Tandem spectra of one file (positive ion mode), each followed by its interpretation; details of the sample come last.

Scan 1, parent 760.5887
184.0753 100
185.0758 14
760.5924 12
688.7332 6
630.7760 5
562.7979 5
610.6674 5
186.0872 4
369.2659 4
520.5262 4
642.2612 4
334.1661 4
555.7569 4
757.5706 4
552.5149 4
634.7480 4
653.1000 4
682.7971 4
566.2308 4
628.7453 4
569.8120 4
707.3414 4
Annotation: Lipid PC 34:1 (C42H82NO8P, [M+H]+); chains and positions are not fixed. (p = 0.98). Observed at 6.5 min.

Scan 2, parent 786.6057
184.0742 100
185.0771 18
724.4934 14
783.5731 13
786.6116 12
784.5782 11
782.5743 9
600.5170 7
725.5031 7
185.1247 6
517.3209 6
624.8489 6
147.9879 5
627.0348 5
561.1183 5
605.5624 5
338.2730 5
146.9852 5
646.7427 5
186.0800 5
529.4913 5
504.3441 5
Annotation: Peaks explained: 605.5624 C36H78O4P+, 184.0742 C5H15NO4P+, 146.9852 C4H4O4P+. The ion is C44H85NO8P+. (p = 0.92). Observed at 7.0 min.

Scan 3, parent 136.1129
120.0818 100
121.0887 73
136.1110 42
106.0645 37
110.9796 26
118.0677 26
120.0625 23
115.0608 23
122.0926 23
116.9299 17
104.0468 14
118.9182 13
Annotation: Fragments: 120.0818 C8H10N+, 106.0645 C7H8N+. The ion is C9H14N+. (p = 0.99). Observed at 7.9 min.

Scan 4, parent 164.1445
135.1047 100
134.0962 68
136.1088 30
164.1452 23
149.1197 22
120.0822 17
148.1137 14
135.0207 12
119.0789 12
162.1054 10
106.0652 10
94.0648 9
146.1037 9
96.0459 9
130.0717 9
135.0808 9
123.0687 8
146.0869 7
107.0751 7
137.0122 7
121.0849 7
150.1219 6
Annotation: Ion C11H18N+, likely [M+H]+ of C11H17N; structure open. (p = 0.96). Observed at 10.0 min.

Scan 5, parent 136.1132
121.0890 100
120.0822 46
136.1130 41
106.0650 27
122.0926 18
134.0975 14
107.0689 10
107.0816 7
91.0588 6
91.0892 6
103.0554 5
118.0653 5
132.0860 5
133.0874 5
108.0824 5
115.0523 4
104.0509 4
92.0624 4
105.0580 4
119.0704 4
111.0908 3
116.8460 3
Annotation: The ion is C9H14N+. Class: Pyridines and derivatives. (p = 1.00). Observed at 10.3 min.

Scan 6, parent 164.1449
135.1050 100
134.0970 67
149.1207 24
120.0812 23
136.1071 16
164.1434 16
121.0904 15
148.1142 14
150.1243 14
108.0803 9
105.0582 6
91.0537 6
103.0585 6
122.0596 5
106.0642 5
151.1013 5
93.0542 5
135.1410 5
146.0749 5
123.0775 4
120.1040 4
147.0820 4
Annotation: Assigned ions: 134.0970 C9H12N+, 120.0812 C8H10N+, 108.0803 C7H10N+, 106.0642 C7H8N+, 91.0537 C7H7+. Ion C11H18N+, likely [M+H]+ of C11H17N; structure open. (p = 0.97). Observed at 11.1 min.

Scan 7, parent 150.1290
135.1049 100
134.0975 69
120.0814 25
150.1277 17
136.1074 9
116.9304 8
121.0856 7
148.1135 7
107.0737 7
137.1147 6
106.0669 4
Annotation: The ion is C10H16N+. Class: Pyridines and derivatives. (p = 1.00). Observed at 13.8 min.

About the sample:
Species: Homo sapiens
Acquired on: maXis
Method: maXis qTOF, positive mode
Clinical group: cystic fibrosis
Material: sputum
Extract: ethyl acetate then methanol
Project: 4y longitudinal
Accession: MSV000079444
